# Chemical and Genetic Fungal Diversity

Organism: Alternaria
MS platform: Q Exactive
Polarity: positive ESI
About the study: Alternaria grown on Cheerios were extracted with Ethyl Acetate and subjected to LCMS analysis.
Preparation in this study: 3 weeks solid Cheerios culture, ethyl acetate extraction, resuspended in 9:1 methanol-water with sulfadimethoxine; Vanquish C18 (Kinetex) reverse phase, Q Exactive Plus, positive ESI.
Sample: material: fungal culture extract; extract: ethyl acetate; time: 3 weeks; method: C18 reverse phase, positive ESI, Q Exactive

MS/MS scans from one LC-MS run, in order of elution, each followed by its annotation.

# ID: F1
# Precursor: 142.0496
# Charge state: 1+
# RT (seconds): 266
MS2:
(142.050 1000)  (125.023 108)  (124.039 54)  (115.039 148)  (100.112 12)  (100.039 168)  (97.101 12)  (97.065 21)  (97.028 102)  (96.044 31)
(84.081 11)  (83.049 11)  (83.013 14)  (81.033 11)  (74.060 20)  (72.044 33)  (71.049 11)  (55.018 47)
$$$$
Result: Ion formula C6H8NO3+; adduct and structure open.
Fragment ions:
142.050: C6H8NO3+ (precursor)
125.023: C6H5O3+
124.039: C6H6NO2+
115.039: C5H7O3+
100.039: C4H6NO2+
97.028: C5H5O2+
96.044: C5H6NO+
83.049: C5H7O+
83.013: C4H3O2+
81.033: C5H5O+
72.044: C3H6NO+
71.049: C4H7O+
55.018: C3H3O+

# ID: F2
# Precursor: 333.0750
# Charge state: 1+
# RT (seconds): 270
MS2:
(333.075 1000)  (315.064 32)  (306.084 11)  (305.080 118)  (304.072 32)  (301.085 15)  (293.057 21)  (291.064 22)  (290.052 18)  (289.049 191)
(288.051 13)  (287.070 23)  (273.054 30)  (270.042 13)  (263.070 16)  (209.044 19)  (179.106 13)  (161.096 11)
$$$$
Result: Ion formula C20H13O5+; adduct and structure open.
Fragment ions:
333.075: C20H13O5+ (precursor)
315.064: C20H11O4+
305.080: C19H13O4+
304.072: C19H12O4+•
291.064: C18H11O4+
287.070: C19H11O3+
263.070: C17H11O3+
Structure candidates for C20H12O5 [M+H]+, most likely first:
O=C1CCC(O)=c2c1c(O)cc1c3ccc(O)c4c3-c(ccc4=O)c21: 0.22
1,4,9-trihydroxy-1,2-dihydroperylene-3,10-dione, O=c1ccc2c3c(c4ccc(O)c5c(=O)ccc2c45)C(O)CC(O)=c13: 0.20
Halenaquinone, CC12CCC(=O)c3coc(c31)C(=O)c1cc3c(cc12)C(=O)C=CC3=O: 0.07
not listed: 0.51

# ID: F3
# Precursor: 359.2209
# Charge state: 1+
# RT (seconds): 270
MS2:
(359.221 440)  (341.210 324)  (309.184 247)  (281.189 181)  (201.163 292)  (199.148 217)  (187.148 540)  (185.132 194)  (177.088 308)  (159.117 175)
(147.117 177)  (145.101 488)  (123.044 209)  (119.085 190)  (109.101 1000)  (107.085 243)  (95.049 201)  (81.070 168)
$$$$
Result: Ion formula C22H31O4+; adduct and structure open.
Fragment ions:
359.221: C22H31O4+ (precursor)
341.210: C22H29O3+
309.184: C21H25O2+
281.189: C20H25O+
201.163: C15H21+
199.148: C15H19+
187.148: C14H19+
185.132: C14H17+
159.117: C12H15+
147.117: C11H15+
145.101: C11H13+
123.044: C7H7O2+
119.085: C9H11+
109.101: C8H13+
107.085: C8H11+
95.049: C6H7O+
81.070: C6H9+

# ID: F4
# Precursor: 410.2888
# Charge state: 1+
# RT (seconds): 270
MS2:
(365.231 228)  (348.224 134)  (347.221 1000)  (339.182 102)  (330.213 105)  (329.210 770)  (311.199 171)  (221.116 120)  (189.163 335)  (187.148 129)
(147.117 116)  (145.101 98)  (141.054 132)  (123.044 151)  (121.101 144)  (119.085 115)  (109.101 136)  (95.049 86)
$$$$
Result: Ion C23H40NO5+, likely [M+NH4]+ of C23H36O5; structure open. Likely class: Prenol lipids.
Fragment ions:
365.231: C21H33O5+
347.221: C21H31O4+
329.210: C21H29O3+
311.199: C21H27O2+
221.116: C13H17O3+
189.163: C14H21+
187.148: C14H19+
147.117: C11H15+
145.101: C11H13+
141.054: C7H9O3+
123.044: C7H7O2+
119.085: C9H11+
109.101: C8H13+
95.049: C6H7O+

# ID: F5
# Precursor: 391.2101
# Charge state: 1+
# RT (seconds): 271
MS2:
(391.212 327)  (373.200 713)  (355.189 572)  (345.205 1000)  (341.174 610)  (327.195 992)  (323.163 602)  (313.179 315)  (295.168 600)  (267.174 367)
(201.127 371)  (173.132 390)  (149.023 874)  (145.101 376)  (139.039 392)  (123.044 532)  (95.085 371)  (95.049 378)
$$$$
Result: Ion formula C22H31O6+; adduct and structure open.
Fragment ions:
391.212: C22H31O6+ (precursor)
373.200: C22H29O5+
355.189: C22H27O4+
345.205: C21H29O4+
341.174: C21H25O4+
327.195: C21H27O3+
323.163: C21H23O3+
313.179: C20H25O3+
295.168: C20H23O2+
267.174: C19H23O+
201.127: C14H17O+
173.132: C13H17+
149.023: C8H5O3+
145.101: C11H13+
139.039: C7H7O3+
123.044: C7H7O2+
95.085: C7H11+
95.049: C6H7O+

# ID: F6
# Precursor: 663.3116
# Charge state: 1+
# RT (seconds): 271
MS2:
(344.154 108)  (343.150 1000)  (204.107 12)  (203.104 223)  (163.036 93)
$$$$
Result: Ion formula C36H48NaO10+; adduct and structure open.
Fragment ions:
343.150: C18H24NaO5+
203.104: C11H16NaO2+
163.036: C7H8NaO3+

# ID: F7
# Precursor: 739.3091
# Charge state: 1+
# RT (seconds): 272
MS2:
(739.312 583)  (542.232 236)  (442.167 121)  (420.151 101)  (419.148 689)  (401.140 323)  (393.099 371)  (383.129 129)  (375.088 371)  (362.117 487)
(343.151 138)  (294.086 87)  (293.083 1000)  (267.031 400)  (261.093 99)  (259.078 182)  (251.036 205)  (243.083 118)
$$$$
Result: No confident match or formula.

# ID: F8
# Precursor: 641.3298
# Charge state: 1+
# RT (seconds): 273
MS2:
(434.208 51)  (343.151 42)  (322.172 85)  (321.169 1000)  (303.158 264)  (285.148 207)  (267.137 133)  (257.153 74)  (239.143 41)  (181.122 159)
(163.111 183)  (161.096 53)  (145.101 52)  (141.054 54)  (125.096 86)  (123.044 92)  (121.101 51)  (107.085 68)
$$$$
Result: Ion formula C36H49O10+; adduct and structure open.
Fragment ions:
321.169: C18H25O5+
303.158: C18H23O4+
285.148: C18H21O3+
267.137: C18H19O2+
257.153: C17H21O2+
239.143: C17H19O+
181.122: C11H17O2+
163.111: C11H15O+
161.096: C11H13O+
145.101: C11H13+
141.054: C7H9O3+
125.096: C8H13O+
123.044: C7H7O2+
107.085: C8H11+

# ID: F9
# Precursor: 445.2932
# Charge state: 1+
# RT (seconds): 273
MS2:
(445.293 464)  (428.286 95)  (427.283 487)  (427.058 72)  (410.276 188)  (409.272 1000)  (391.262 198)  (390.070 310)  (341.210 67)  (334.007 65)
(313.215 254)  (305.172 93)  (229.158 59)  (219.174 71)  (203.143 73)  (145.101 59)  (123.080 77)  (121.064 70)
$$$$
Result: Ion C27H41O5+, likely [M+H]+ of C27H40O5; structure open.
Fragment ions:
445.293: C27H41O5+ (precursor)
427.283: C27H39O4+
409.272: C27H37O3+
391.262: C27H35O2+
341.210: C22H29O3+
313.215: C21H29O2+
229.158: C16H21O+
219.174: C15H23O+
203.143: C14H19O+
145.101: C11H13+
123.080: C8H11O+
121.064: C8H9O+

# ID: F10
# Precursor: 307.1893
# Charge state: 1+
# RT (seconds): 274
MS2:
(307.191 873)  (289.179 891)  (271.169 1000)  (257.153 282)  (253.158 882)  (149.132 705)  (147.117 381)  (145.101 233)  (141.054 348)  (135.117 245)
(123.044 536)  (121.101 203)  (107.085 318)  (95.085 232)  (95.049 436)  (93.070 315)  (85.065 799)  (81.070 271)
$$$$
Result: Ion formula C18H27O4+; adduct and structure open.
Fragment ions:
307.191: C18H27O4+ (precursor)
289.179: C18H25O3+
271.169: C18H23O2+
257.153: C17H21O2+
253.158: C18H21O+
149.132: C11H17+
147.117: C11H15+
145.101: C11H13+
141.054: C7H9O3+
135.117: C10H15+
123.044: C7H7O2+
107.085: C8H11+
95.085: C7H11+
95.049: C6H7O+
93.070: C7H9+
85.065: C5H9O+
81.070: C6H9+

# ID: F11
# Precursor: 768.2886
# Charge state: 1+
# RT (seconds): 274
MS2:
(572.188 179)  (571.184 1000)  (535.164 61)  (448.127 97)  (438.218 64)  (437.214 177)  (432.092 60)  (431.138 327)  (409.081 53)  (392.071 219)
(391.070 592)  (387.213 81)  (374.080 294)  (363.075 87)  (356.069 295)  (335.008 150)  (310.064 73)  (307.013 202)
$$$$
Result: Unassigned.

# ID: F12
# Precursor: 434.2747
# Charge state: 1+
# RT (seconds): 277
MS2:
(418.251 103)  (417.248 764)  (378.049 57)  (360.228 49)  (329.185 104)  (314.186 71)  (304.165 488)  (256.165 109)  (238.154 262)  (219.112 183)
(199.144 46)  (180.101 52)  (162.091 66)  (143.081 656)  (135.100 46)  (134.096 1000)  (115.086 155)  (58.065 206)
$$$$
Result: Ion C22H36N5O4+, likely [M+NH4]+ of C22H32N4O4; structure open.
Fragment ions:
417.248: C22H33N4O4+
360.228: C20H30N3O3+
329.185: C19H25N2O3+
314.186: C18H24N3O2+
304.165: C16H22N3O3+
256.165: C12H22N3O3+
238.154: C12H20N3O2+
219.112: C12H15N2O2+
199.144: C10H19N2O2+
180.101: C10H14NO2+
162.091: C10H12NO+
143.081: C6H11N2O2+
134.096: C9H12N+
115.086: C5H11N2O+
58.065: C3H8N+

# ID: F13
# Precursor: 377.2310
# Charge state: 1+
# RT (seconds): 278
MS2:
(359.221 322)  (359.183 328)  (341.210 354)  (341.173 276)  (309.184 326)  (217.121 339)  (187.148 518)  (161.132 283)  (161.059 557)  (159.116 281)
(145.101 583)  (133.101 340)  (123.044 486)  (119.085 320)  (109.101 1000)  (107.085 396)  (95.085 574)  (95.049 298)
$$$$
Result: Ion formula C22H33O5+; adduct and structure open. Likely class: Prenol lipids.
Fragment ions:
359.221: C22H31O4+
341.210: C22H29O3+
309.184: C21H25O2+
217.121: C14H17O2+
187.148: C14H19+
161.132: C12H17+
161.059: C10H9O2+
159.116: C12H15+
145.101: C11H13+
133.101: C10H13+
123.044: C7H7O2+
119.085: C9H11+
109.101: C8H13+
107.085: C8H11+
95.085: C7H11+
95.049: C6H7O+

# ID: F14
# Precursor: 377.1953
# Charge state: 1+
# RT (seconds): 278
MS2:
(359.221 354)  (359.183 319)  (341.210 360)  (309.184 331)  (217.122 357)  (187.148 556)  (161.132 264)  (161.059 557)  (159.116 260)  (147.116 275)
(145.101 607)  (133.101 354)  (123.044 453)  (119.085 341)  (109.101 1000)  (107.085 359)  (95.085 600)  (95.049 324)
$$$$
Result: Ion formula C21H29O6+; adduct and structure open.
Fragment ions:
359.183: C21H27O5+
217.122: C14H17O2+
187.148: C14H19+
161.132: C12H17+
161.059: C10H9O2+
159.116: C12H15+
147.116: C11H15+
145.101: C11H13+
133.101: C10H13+
123.044: C7H7O2+
119.085: C9H11+
109.101: C8H13+
107.085: C8H11+
95.085: C7H11+
95.049: C6H7O+

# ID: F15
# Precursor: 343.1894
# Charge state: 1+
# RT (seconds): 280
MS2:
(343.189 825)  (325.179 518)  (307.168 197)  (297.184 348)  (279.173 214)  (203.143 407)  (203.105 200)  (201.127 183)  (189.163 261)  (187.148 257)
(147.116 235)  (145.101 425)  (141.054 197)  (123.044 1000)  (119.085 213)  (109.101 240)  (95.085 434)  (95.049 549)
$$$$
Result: Ion formula C21H27O4+; adduct and structure open.
Fragment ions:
343.189: C21H27O4+ (precursor)
325.179: C21H25O3+
307.168: C21H23O2+
297.184: C20H25O2+
279.173: C20H23O+
203.143: C14H19O+
201.127: C14H17O+
189.163: C14H21+
187.148: C14H19+
147.116: C11H15+
145.101: C11H13+
141.054: C7H9O3+
123.044: C7H7O2+
119.085: C9H11+
109.101: C8H13+
95.085: C7H11+
95.049: C6H7O+

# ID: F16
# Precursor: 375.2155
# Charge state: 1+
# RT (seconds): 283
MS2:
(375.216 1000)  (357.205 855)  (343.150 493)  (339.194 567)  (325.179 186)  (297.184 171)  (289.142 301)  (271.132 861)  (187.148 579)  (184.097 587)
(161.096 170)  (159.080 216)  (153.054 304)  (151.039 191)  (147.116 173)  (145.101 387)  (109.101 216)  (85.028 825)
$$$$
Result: Ion formula C22H31O5+; adduct and structure open.
Fragment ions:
375.216: C22H31O5+ (precursor)
357.205: C22H29O4+
339.194: C22H27O3+
325.179: C21H25O3+
297.184: C20H25O2+
289.142: C17H21O4+
271.132: C17H19O3+
187.148: C14H19+
161.096: C11H13O+
159.080: C11H11O+
153.054: C8H9O3+
151.039: C8H7O3+
147.116: C11H15+
145.101: C11H13+
109.101: C8H13+
85.028: C4H5O2+

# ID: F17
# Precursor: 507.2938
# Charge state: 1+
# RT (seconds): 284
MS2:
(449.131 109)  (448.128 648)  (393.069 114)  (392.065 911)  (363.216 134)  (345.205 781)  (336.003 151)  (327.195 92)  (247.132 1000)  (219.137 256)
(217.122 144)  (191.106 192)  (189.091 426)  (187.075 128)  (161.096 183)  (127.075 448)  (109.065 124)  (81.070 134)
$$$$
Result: Ion formula C28H43O8+; adduct and structure open.
Fragment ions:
363.216: C21H31O5+
345.205: C21H29O4+
327.195: C21H27O3+
247.132: C15H19O3+
219.137: C14H19O2+
217.122: C14H17O2+
191.106: C12H15O2+
189.091: C12H13O2+
187.075: C12H11O2+
161.096: C11H13O+
127.075: C7H11O2+
109.065: C7H9O+
81.070: C6H9+

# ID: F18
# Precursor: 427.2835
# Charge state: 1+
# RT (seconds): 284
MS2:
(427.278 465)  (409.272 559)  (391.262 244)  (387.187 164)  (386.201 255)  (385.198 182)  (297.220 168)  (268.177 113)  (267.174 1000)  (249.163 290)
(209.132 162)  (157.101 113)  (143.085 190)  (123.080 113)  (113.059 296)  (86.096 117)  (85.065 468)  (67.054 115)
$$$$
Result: The ion is best explained as C27H39O4+.
Fragment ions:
409.272: C27H37O3+
391.262: C27H35O2+
297.220: C21H29O+
267.174: C19H23O+
249.163: C19H21+
209.132: C16H17+
157.101: C12H13+
143.085: C11H11+
123.080: C8H11O+
113.059: C6H9O2+
85.065: C5H9O+
67.054: C5H7+

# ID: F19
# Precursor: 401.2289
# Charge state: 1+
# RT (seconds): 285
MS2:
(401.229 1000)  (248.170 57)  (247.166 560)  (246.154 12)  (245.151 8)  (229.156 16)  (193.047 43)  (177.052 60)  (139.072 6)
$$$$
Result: Ion C22H34NaO5+, likely [M+Na]+ of C22H34O5; structure open.
Fragment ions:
401.229: C22H34NaO5+ (precursor)
247.166: C14H24NaO2+
193.047: C8H10NaO4+
177.052: C8H10NaO3+
Structure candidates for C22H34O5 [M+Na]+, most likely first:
Tricycloalternarene 7b, COC1CCC2=C(CC3C(C(C)CCC(O)C(C)(C)O)=CCC3(C)O2)C1=O: 0.09
Tricycloalternarene 7a, COC1CCC(=O)C2=C1OC1(C)CC=C(C(C)CCC(O)C(C)(C)O)C1C2: 0.07
not listed: 0.84

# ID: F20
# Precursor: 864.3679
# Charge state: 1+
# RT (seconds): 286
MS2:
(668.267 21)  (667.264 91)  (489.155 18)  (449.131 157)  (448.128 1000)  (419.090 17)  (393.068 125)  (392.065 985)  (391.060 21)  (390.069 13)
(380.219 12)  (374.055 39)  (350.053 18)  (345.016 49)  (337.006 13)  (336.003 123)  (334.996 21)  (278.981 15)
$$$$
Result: Unknown.
